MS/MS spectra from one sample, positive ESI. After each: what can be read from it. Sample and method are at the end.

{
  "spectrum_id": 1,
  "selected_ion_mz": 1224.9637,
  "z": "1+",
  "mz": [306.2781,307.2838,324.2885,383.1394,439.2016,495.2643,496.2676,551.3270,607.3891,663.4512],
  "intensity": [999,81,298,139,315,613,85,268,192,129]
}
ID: Unknown. Eluted at 683 s.

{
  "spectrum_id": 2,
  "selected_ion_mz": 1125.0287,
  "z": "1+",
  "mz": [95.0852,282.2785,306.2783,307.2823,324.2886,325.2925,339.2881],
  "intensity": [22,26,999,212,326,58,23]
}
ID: Unassigned. Eluted at 685 s.

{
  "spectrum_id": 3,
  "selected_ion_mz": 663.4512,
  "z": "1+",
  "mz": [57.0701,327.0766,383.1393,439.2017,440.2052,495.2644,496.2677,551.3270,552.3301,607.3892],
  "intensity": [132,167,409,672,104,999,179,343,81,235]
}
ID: Tris(2,4-di-tert-butylphenyl)phosphate, C42H63O4P, [M+H]+, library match (level 2). SMILES CC(C)(C)c1ccc(OP(=O)(Oc2ccc(C(C)(C)C)cc2C(C)(C)C)Oc2ccc(C(C)(C)C)cc2C(C)(C)C)c(C(C)(C)C)c1. Eluted at 672 s.
Peak formulas, by exact mass: m/z 327.0766 C18H16O4P+; m/z 383.1393 C22H24O4P+; m/z 439.2017 C26H32O4P+; m/z 495.2644 C30H40O4P+; m/z 551.3270 C34H48O4P+; m/z 607.3892 C38H56O4P+ loss of C4H8

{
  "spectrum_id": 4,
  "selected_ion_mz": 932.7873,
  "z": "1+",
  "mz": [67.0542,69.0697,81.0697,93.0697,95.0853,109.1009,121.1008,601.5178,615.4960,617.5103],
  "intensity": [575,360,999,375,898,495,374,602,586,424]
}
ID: Tentative composition C57H106NO8+. Eluted at 662 s.
Peak formulas, by exact mass: m/z 67.0542 C5H7+; m/z 69.0697 C5H9+; m/z 81.0697 C6H9+; m/z 93.0697 C7H9+; m/z 95.0853 C7H11+; m/z 109.1009 C8H13+; m/z 601.5178 C39H69O4+; m/z 615.4960 C39H67O5+; m/z 617.5103 C39H69O5+

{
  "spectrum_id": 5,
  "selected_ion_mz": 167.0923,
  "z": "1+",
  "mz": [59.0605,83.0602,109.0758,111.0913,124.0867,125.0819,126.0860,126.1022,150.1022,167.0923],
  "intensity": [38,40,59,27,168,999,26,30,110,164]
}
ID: Likely formula C7H10N4O ([M+H]+, ion C7H11N4O+). Eluted at 665 s.
Peak formulas, by exact mass: m/z 83.0602 C4H7N2+ loss of C3H4N2O; m/z 109.0758 C6H9N2+ loss of CH2N2O; m/z 124.0867 C6H10N3+ loss of HNCO; m/z 125.0819 C5H9N4+ loss of C2H2O; m/z 167.0923 C7H11N4O+ (precursor)
Candidates for C7H10N4O [M+H]+, with the chance of each: CC(=O)Nc1nc(C)nc(C)n1 (in silico): 6%; CC(=O)Nc1nnc(C)c(C)n1 (in silico): 5%; N-[6-(methylamino)pyrimidin-4-yl]acetamide, CNc1cc(NC(C)=O)ncn1: 4%; none of these: 85%

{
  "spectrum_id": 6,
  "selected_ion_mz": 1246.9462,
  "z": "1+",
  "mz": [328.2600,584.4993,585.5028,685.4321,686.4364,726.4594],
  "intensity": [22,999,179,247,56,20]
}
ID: Unassigned. Eluted at 684 s.

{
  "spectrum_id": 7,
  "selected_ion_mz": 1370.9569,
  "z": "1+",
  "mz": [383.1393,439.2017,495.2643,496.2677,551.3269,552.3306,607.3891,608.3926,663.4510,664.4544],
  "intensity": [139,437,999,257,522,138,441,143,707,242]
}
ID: No annotation. Eluted at 678 s.

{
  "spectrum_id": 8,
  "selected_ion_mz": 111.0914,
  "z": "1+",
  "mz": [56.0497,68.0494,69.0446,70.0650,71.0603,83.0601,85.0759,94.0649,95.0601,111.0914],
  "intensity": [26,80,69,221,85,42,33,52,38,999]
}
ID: Ion formula C6H11N2+; adduct and structure open. Eluted at 660 s.
Peak formulas, by exact mass: m/z 56.0497 C3H6N+ loss of C3H5N; m/z 68.0494 C4H6N+ loss of C2H5N; m/z 69.0446 C3H5N2+ loss of C3H6; m/z 70.0650 C4H8N+ loss of C2H3N; m/z 71.0603 C3H7N2+ loss of C3H4; m/z 83.0601 C4H7N2+ loss of C2H4; m/z 85.0759 C4H9N2+ loss of C2H2; m/z 94.0649 C6H8N+ loss of NH3; m/z 95.0601 C5H7N2+ loss of CH4; m/z 111.0914 C6H11N2+ (precursor)

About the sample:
Species: Alternaria
Mass spectrometer: Q Exactive
Preparation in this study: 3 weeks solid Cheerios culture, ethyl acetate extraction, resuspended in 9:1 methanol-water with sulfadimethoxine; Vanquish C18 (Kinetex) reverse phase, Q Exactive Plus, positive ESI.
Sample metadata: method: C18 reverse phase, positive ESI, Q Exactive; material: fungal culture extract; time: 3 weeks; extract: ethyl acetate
Title: Chemical and Genetic Fungal Diversity
Repository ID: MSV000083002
